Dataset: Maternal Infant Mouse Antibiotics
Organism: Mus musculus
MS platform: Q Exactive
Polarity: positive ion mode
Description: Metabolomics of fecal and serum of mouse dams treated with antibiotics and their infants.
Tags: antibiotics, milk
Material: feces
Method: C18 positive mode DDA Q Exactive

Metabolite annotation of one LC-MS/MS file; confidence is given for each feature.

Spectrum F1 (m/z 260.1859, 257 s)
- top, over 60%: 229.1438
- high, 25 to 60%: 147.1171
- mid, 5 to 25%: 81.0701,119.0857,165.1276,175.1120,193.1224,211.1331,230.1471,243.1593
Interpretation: Composition C13H26NO4+; not identified further.
Peak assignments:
81.0701 C6H9+
119.0857 C9H11+
147.1171 C11H15+
165.1276 C11H17O+ (C2H9NO3 lost)
175.1120 C12H15O+ (CH11NO3 lost)
193.1224 C12H17O2+ (CH9NO2 lost)
211.1331 C12H19O3+ (CH7NO lost)
229.1438 C12H21O4+ (CH5N lost)
243.1593 C13H23O4+ (NH3 lost)

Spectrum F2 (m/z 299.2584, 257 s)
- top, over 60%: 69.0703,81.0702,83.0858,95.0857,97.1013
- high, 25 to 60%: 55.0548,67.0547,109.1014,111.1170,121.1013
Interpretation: Composition C18H35O3+; not identified further.
Peak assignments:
55.0548 C4H7+
67.0547 C5H7+
69.0703 C5H9+
81.0702 C6H9+
83.0858 C6H11+
95.0857 C7H11+
97.1013 C7H13+
109.1014 C8H13+
111.1170 C8H15+

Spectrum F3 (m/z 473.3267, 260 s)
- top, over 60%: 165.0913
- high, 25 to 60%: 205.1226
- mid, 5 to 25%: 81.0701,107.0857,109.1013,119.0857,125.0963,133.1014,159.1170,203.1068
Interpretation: Composition C29H45O5+; not identified further.
Chance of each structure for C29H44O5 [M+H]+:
COc1cc(C)c(OC)c(CC=C(C)CC(O)C=C(C)CCCC(C)C(=O)CC2OC2(C)C)c1 5%
COc1cc(C)c(OC)c(CC=C(C)CC(=O)C=C(C)CCCC(C)C(=O)CCC(C)(C)O)c1 4%
COc1cc(C)c(OC)c(CC=C(C)CC(O)C=C(C)CCC=C(C)C2CC(O)C(C)(C)O2)c1 4%
COc1cc(C)c(OC)c(CC=C(C)CC(=O)CC2(C)CCCC2(C)C(=O)CCC(C)(C)O)c1 3%
COc1cc(C)c(OC)c(CC=C(C)CC(=O)C=C(C)CCC=C(C)CCC(O)C(C)(C)O)c1 3%
none of these 81%
Peak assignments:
81.0701 C6H9+
107.0857 C8H11+
109.1013 C8H13+
119.0857 C9H11+
125.0963 C8H13O+
133.1014 C10H13+
159.1170 C12H15+
165.0913 C10H13O2+
203.1068 C13H15O2+
205.1226 C13H17O2+

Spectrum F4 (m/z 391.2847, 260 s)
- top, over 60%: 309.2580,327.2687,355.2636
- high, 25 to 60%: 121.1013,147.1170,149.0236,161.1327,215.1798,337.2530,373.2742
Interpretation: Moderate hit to 12-Ketolithocholic acid, CC(CCC(=O)O)C1CCC2C3CCC4CC(O)CCC4(C)C3CC(=O)C12C; C24H38O4 as [M+H]+. The formula is firmer than the structure.
Peak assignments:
147.1170 C11H15+
161.1327 C12H17+
215.1798 C16H23+
309.2580 C23H33+ (CH6O4 lost)
327.2687 C23H35O+ (CH2O2 + H2O lost)
337.2530 C24H33O+ (3 H2O lost)
355.2636 C24H35O2+ (2 H2O lost)
373.2742 C24H37O3+ (H2O lost)

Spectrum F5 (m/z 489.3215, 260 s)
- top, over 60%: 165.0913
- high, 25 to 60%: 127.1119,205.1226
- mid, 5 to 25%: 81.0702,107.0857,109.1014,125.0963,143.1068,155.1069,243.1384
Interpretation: Composition C29H45O6+; not identified further.
Peak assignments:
81.0702 C6H9+
107.0857 C8H11+
109.1014 C8H13+
125.0963 C8H13O+
127.1119 C8H15O+
143.1068 C8H15O2+
155.1069 C9H15O2+
165.0913 C10H13O2+
205.1226 C13H17O2+
243.1384 C16H19O2+

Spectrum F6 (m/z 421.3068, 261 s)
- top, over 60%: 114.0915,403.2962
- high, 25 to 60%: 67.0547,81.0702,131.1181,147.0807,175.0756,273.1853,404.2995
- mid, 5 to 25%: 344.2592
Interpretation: Likely formula C24H40N2O4 ([M+H]+, ion C24H41N2O4+).
Peak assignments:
67.0547 C5H7+
81.0702 C6H9+
114.0915 C6H12NO+
131.1181 C6H15N2O+
147.0807 C10H11O+
175.0756 C11H11O2+
273.1853 C18H25O2+
344.2592 C22H34NO2+ (C2H7NO2 lost)
403.2962 C24H39N2O3+ (H2O lost)

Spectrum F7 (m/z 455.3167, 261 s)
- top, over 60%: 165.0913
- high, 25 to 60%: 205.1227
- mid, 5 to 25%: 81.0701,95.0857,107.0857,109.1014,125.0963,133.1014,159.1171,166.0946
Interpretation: Composition C29H43O4+; not identified further.
Chance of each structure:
13'-carboxy-alpha-tocotrienol, CC(=CCCC(C)=CCCC1(C)CCc2c(C)c(O)c(C)c(C)c2O1)CCC=C(C)C(=O)O as [M+H]+ 9%
COc1cc(C)c(OC)c(CC=C(C)CC(=O)C=C(C)CCC=C(C)CCC(O)C(C)(C)O)c1 as [M+H-H2O]+ 3%
none of these 88%
Peak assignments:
81.0701 C6H9+
95.0857 C7H11+
107.0857 C8H11+
109.1014 C8H13+
125.0963 C8H13O+
133.1014 C10H13+
159.1171 C12H15+
165.0913 C10H13O2+
205.1227 C13H17O2+

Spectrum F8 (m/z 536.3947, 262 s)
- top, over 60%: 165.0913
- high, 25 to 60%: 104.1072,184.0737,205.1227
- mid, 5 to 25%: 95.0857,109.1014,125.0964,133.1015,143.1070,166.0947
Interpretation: Composition C31H54NO6+; not identified further.
Peak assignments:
95.0857 C7H11+
109.1014 C8H13+
125.0964 C8H13O+
133.1015 C10H13+
143.1070 C8H15O2+
165.0913 C10H13O2+
184.0737 C9H12O4+•
205.1227 C13H17O2+

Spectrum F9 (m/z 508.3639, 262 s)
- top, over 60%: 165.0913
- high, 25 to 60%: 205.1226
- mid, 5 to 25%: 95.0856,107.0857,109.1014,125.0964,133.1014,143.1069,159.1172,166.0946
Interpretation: Likely formula C29H46O6 ([M+NH4]+, ion C29H50NO6+).
Peak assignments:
95.0856 C7H11+
107.0857 C8H11+
109.1014 C8H13+
125.0964 C8H13O+
133.1014 C10H13+
143.1069 C8H15O2+
159.1172 C12H15+
165.0913 C10H13O2+
205.1226 C13H17O2+

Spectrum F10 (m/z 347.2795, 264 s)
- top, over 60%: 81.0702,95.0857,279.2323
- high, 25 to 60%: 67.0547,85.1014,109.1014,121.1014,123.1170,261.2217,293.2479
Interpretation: Likely formula C19H38O5 ([M+H]+, ion C19H39O5+).
Chance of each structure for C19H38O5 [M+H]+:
methyl (9S,12S,13S)-9,12,13-trihydroxyoctadecanoate, CCCCCC(O)C(O)CCC(O)CCCCCCCC(=O)OC 30%
methyl 9,10,13-trihydroxyoctadecanoate, CCCCCC(O)CCC(O)C(O)CCCCCCCC(=O)OC 5%
methyl 9,10,12-trihydroxyoctadecanoate, CCCCCCC(O)CC(O)C(O)CCCCCCCC(=O)OC 3%
CCCCCC(O)C(O)CC(O)CCCCCCCCC(=O)OC (in silico) 3%
none of these 59%
Peak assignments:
67.0547 C5H7+
81.0702 C6H9+
85.1014 C6H13+
95.0857 C7H11+
109.1014 C8H13+
123.1170 C9H15+
261.2217 C18H29O+ (CH10O4 lost)
279.2323 C18H31O2+ (CH8O3 lost)
293.2479 C19H33O2+ (3 H2O lost)

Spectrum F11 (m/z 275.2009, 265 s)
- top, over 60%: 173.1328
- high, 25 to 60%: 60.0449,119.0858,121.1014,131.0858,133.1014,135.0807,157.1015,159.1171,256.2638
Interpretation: Composition C18H27O2+; not identified further.
Peak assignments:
119.0858 C9H11+
131.0858 C10H11+
133.1014 C10H13+
135.0807 C9H11O+
157.1015 C12H13+
159.1171 C12H15+
173.1328 C13H17+

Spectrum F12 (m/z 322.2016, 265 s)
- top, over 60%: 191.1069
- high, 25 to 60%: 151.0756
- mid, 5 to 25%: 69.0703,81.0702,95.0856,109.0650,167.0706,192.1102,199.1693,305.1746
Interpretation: Likely formula C18H24O4 ([M+NH4]+, ion C18H28NO4+).
Peak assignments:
69.0703 C5H9+
81.0702 C6H9+
95.0856 C7H11+
109.0650 C7H9O+
151.0756 C9H11O2+
167.0706 C9H11O3+
191.1069 C12H15O2+
199.1693 C12H23O2+
305.1746 C18H25O4+ (NH3 lost)
